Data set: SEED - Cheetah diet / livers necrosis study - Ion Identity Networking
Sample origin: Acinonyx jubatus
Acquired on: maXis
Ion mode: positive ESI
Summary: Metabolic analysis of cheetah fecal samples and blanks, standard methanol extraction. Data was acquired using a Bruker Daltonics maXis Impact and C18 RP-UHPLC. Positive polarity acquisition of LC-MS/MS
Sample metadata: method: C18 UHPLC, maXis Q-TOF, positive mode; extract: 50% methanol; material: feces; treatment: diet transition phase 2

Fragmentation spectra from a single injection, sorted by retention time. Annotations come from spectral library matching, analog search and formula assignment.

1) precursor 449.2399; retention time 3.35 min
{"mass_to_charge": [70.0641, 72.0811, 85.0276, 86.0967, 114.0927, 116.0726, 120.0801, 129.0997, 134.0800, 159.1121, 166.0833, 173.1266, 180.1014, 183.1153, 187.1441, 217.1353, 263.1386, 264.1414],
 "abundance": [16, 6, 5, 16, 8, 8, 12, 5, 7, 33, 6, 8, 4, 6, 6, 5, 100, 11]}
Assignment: Likely formula C22H32N4O6 ([M+H]+, ion C22H33N4O6+). (p = 0.92).
Possible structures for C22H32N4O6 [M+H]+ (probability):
- CC(C)C(NC(=O)C(N)CO)C(=O)N1CCCC1C(=O)NC(Cc1ccccc1)C(=O)O (in silico): 22%
- other: 78%

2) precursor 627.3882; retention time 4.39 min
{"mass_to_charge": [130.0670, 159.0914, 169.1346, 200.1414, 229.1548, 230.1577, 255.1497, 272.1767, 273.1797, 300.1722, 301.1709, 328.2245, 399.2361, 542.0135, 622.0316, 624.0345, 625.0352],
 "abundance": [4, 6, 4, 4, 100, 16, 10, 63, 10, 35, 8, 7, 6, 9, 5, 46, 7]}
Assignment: Likely formula C33H50N6O6 ([M+H]+, ion C33H51N6O6+). (p = 0.98)

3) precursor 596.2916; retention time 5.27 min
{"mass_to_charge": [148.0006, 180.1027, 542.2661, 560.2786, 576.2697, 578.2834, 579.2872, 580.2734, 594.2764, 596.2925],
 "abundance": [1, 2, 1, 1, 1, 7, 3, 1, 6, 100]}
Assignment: C26H46NO14+ fits the precursor and fragments; [M+H]+ of C26H45NO14. Structure not assigned.

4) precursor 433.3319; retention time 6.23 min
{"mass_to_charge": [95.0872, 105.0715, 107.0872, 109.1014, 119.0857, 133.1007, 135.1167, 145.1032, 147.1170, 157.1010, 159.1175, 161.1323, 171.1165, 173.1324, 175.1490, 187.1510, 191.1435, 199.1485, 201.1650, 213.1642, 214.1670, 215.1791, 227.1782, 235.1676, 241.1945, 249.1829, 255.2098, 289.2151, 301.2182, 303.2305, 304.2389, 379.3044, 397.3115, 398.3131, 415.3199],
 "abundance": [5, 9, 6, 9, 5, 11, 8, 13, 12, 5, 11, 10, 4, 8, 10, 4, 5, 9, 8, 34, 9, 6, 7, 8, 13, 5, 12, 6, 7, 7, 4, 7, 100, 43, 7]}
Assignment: Level 2: trihydroxycholestanoic acid | C27H46O5 | [M+H-H2O]+ | CC(CCCC(C)C1CCC2C3C(O)CC4CC(O)CCC4(C)C3CC(O)C12C)C(=O)O
